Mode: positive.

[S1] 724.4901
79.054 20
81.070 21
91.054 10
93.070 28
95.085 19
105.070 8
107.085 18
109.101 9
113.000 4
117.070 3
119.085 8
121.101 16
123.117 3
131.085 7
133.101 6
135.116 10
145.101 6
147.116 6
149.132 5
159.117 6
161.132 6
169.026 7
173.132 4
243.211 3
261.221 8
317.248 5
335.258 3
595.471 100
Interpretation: Composition C38H72NNaO8P+; not identified further. This ion alone may not settle the call. (p = 0.93). Retention time: 7.5 min.
Annotated peaks: 79.054: C6H7+ | 81.070: C6H9+ | 91.054: C7H7+ | 93.070: C7H9+ | 95.085: C7H11+ | 105.070: C8H9+ | 107.085: C8H11+ | 109.101: C8H13+ | 119.085: C9H11+ | 121.101: C9H13+ | 131.085: C10H11+ | 133.101: C10H13+ | 135.116: C10H15+ | 145.101: C11H13+ | 147.116: C11H15+ | 149.132: C11H17+ | 159.117: C12H15+ | 161.132: C12H17+ | 173.132: C13H17+ | 261.221: C18H29O+ | 317.248: C21H33O2+

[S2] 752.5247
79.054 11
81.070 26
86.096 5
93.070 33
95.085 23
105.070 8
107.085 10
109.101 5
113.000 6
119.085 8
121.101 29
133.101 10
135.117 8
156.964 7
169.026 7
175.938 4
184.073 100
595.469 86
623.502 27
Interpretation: [M+H]+ of PC 34:5, C42H74NO8P (rule-based lipid annotation). Retention time: 7.7 min.
Annotated peaks: 79.054: C6H7+ | 81.070: C6H9+ | 86.096: C5H12N+ | 93.070: C7H9+ | 95.085: C7H11+ | 105.070: C8H9+ | 107.085: C8H11+ | 109.101: C8H13+ | 113.000: CH6O4P+ | 119.085: C9H11+ | 121.101: C9H13+ | 133.101: C10H13+ | 135.117: C10H15+ | 169.026: C4H10O5P+ | 184.073: C5H15NO4P+

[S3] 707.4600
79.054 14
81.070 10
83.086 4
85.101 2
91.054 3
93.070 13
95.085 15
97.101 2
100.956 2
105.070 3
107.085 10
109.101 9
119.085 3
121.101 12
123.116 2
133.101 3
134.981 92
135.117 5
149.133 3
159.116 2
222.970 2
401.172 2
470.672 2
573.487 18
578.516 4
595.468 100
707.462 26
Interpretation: Likely formula C38H69O8P ([M+Na]+, ion C38H69NaO8P+). (p = 0.93). Retention time: 7.6 min.
Structure candidates for C38H69O8P [M+Na]+, most likely first: CCC=CCC=CCC=CCCCCCCCC(=O)OC(COC(=O)CCCCCCCCCCCCCCC)COP(=O)(O)OC (30%) | CCC=CCC=CCC=CCCCCCCCC(=O)OCC(COP(=O)(O)OC)OC(=O)CCCCCCCCCCCCCCC (in silico) (4%) | CCCCC=CCC=CCCCCCCCC(=O)OC(COC(=O)CCCCCCCC=CCCCCCCC)COP(=O)(O)OC (3%) | none of these (63%)
Annotated peaks: 79.054: C6H7+ | 81.070: C6H9+ | 93.070: C7H9+ | 95.085: C7H11+ | 107.085: C8H11+ | 109.101: C8H13+ | 121.101: C9H13+ | 134.981: CH5NaO4P+ | 135.117: C10H15+ | 707.462: C38H69NaO8P+ (precursor)

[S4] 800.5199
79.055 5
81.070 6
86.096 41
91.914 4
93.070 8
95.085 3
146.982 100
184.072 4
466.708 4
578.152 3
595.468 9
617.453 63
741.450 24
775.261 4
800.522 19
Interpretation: Likely formula C44H76NO8P ([M+Na]+, ion C44H76NNaO8P+). (p = 0.95). Retention time: 7.7 min.
Annotated peaks: 79.055: C6H7+ | 81.070: C6H9+ | 86.096: C5H12N+ | 93.070: C7H9+ | 146.982: C2H5NaO4P+ | 741.450: C41H67NaO8P+ (C3H9N lost) | 800.522: C44H76NNaO8P+ (precursor)

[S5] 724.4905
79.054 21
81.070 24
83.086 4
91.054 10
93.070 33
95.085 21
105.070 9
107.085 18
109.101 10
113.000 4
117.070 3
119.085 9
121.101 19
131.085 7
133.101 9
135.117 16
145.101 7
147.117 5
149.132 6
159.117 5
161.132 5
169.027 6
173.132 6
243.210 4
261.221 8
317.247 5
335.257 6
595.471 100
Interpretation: Composition C38H72NNaO8P+; not identified further. This ion alone may not settle the call. (p = 0.96). Retention time: 7.6 min.
Annotated peaks: 79.054: C6H7+ | 81.070: C6H9+ | 91.054: C7H7+ | 93.070: C7H9+ | 95.085: C7H11+ | 105.070: C8H9+ | 107.085: C8H11+ | 109.101: C8H13+ | 119.085: C9H11+ | 121.101: C9H13+ | 131.085: C10H11+ | 133.101: C10H13+ | 135.117: C10H15+ | 145.101: C11H13+ | 147.117: C11H15+ | 149.132: C11H17+ | 159.117: C12H15+ | 161.132: C12H17+ | 173.132: C13H17+ | 261.221: C18H29O+ | 317.247: C21H33O2+ | 335.257: C21H35O3+

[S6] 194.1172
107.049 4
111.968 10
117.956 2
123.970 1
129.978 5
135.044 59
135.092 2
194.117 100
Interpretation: Composition C11H16NO2+; not identified further. (p = 1.00). Retention time: 7.8 min.
Structure candidates for C11H16NO2 [M]+, most likely first: (4-carboxyphenyl)methyl-trimethylazanium, C[N+](C)(C)Cc1ccc(C(=O)O)cc1 (37%) | none of these (63%)
Annotated peaks: 107.049: C7H7O+ (C4H9NO lost) | 135.044: C8H7O2+ (C3H9N lost) | 194.117: C11H16NO2+ (precursor)

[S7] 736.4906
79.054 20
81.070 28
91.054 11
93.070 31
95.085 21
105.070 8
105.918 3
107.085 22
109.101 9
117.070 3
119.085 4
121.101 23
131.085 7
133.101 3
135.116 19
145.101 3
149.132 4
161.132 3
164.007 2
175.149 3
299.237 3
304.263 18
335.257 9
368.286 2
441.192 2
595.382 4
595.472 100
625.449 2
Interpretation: Level 3: PE 36:6 | C41H70NO8P | [M+H]+. Retention time: 7.8 min.
Annotated peaks: 79.054: C6H7+ | 81.070: C6H9+ | 91.054: C7H7+ | 93.070: C7H9+ | 95.085: C7H11+ | 105.070: C8H9+ | 107.085: C8H11+ | 109.101: C8H13+ | 121.101: C9H13+ | 131.085: C10H11+ | 135.116: C10H15+ | 149.132: C11H17+ | 304.263: C20H34NO+ | 335.257: C21H35O3+ | 595.472: C39H63O4+

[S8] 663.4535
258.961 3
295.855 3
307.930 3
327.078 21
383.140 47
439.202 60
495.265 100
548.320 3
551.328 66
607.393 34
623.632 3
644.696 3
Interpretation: Level 2: Tris(2,4-di-tert-butylphenyl)phosphate | C42H63O4P | [M+H]+ | CC(C)(C)c1ccc(OP(=O)(Oc2ccc(C(C)(C)C)cc2C(C)(C)C)Oc2ccc(C(C)(C)C)cc2C(C)(C)C)c(C(C)(C)C)c1. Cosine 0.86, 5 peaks. Retention time: 7.7 min.
Annotated peaks: 383.140: C22H24O4P+ | 439.202: C26H32O4P+ | 495.265: C30H40O4P+ | 551.328: C34H48O4P+ | 607.393: C38H56O4P+ (C4H8 lost)

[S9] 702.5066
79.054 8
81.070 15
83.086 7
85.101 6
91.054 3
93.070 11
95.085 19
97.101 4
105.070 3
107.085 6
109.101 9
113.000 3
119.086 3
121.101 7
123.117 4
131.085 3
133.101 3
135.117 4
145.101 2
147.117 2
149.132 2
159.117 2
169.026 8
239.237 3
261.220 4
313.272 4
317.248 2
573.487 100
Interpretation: Composition C38H73NO8P+; not identified further. (p = 0.99). Retention time: 7.4 min.
Annotated peaks: 79.054: C6H7+ | 81.070: C6H9+ | 83.086: C6H11+ | 85.101: C6H13+ | 93.070: C7H9+ | 95.085: C7H11+ | 97.101: C7H13+ | 107.085: C8H11+ | 109.101: C8H13+ | 121.101: C9H13+ | 123.117: C9H15+ | 135.117: C10H15+ | 169.026: C4H10O5P+ | 313.272: C19H37O3+ | 573.487: C37H65O4+

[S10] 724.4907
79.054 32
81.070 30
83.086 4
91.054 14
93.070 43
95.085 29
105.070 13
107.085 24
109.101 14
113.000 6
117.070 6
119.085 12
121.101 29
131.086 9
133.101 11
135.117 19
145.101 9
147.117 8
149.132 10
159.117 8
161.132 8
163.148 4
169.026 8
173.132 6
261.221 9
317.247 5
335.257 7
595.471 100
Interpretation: Composition C38H72NNaO8P+; not identified further. This ion alone may not settle the call. (p = 0.93). Retention time: 7.7 min.
Annotated peaks: 79.054: C6H7+ | 81.070: C6H9+ | 91.054: C7H7+ | 93.070: C7H9+ | 95.085: C7H11+ | 105.070: C8H9+ | 107.085: C8H11+ | 109.101: C8H13+ | 117.070: C9H9+ | 119.085: C9H11+ | 121.101: C9H13+ | 131.086: C10H11+ | 133.101: C10H13+ | 135.117: C10H15+ | 145.101: C11H13+ | 147.117: C11H15+ | 149.132: C11H17+ | 159.117: C12H15+ | 161.132: C12H17+ | 173.132: C13H17+ | 261.221: C18H29O+ | 317.247: C21H33O2+ | 335.257: C21H35O3+

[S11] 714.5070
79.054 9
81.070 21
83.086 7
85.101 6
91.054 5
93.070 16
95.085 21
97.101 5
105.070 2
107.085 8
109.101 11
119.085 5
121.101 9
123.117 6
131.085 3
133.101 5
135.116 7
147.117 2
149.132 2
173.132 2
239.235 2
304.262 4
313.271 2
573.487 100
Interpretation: Fragments are those of a phosphatidylethanolamine. Mass fits PE 34:3, C39H72NO8P, as [M+H]+. Retention time: 7.7 min.
Annotated peaks: 79.054: C6H7+ | 81.070: C6H9+ | 83.086: C6H11+ | 85.101: C6H13+ | 91.054: C7H7+ | 93.070: C7H9+ | 95.085: C7H11+ | 97.101: C7H13+ | 107.085: C8H11+ | 109.101: C8H13+ | 119.085: C9H11+ | 121.101: C9H13+ | 123.117: C9H15+ | 133.101: C10H13+ | 135.116: C10H15+ | 304.262: C20H34NO+ | 573.487: C37H65O4+

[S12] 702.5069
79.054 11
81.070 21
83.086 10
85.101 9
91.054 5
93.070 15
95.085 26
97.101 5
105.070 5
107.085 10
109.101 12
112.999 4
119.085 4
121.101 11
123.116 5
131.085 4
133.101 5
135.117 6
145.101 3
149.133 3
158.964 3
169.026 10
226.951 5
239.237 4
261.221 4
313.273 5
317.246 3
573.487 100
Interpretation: Composition C38H73NO8P+; not identified further. (p = 0.99). Retention time: 7.7 min.
Annotated peaks: 79.054: C6H7+ | 81.070: C6H9+ | 83.086: C6H11+ | 85.101: C6H13+ | 91.054: C7H7+ | 93.070: C7H9+ | 95.085: C7H11+ | 97.101: C7H13+ | 105.070: C8H9+ | 107.085: C8H11+ | 109.101: C8H13+ | 119.085: C9H11+ | 121.101: C9H13+ | 123.116: C9H15+ | 133.101: C10H13+ | 135.117: C10H15+ | 169.026: C4H10O5P+ | 239.237: C16H31O+ | 261.221: C18H29O+ | 313.273: C19H37O3+ | 573.487: C37H65O4+

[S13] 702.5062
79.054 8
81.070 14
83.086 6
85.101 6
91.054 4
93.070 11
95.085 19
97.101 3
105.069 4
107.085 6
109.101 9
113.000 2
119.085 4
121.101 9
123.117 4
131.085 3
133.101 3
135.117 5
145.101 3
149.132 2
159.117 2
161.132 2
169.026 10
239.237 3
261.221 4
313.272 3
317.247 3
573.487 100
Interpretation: Composition C38H73NO8P+; not identified further. (p = 0.99). Retention time: 7.5 min.
Annotated peaks: 79.054: C6H7+ | 81.070: C6H9+ | 83.086: C6H11+ | 85.101: C6H13+ | 91.054: C7H7+ | 93.070: C7H9+ | 95.085: C7H11+ | 107.085: C8H11+ | 109.101: C8H13+ | 119.085: C9H11+ | 121.101: C9H13+ | 135.117: C10H15+ | 169.026: C4H10O5P+ | 573.487: C37H65O4+

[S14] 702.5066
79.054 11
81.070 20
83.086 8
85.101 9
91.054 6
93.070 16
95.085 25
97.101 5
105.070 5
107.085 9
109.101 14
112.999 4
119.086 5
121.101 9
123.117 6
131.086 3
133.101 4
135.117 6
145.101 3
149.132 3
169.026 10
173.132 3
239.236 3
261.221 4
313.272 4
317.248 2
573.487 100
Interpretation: Composition C38H73NO8P+; not identified further. Class: Glycerophospholipids. (p = 0.99). Retention time: 7.6 min.
Annotated peaks: 79.054: C6H7+ | 81.070: C6H9+ | 83.086: C6H11+ | 85.101: C6H13+ | 91.054: C7H7+ | 93.070: C7H9+ | 95.085: C7H11+ | 97.101: C7H13+ | 105.070: C8H9+ | 107.085: C8H11+ | 109.101: C8H13+ | 112.999: CH6O4P+ | 119.086: C9H11+ | 121.101: C9H13+ | 123.117: C9H15+ | 135.117: C10H15+ | 169.026: C4H10O5P+ | 313.272: C19H37O3+ | 573.487: C37H65O4+

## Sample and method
Source: Cucumis melo and Bacillus subtilis
Acquired on: Q Exactive
Preparation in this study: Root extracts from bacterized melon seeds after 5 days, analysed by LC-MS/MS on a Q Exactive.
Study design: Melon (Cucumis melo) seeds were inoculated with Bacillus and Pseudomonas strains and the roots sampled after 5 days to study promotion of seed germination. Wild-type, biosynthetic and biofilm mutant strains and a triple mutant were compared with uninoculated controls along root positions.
Sample: material: seed root; setting: root position: extremo; time: 5 days; genotype: pks knockout
Study: Bacterized roots 3
Tags: bacterial interactions
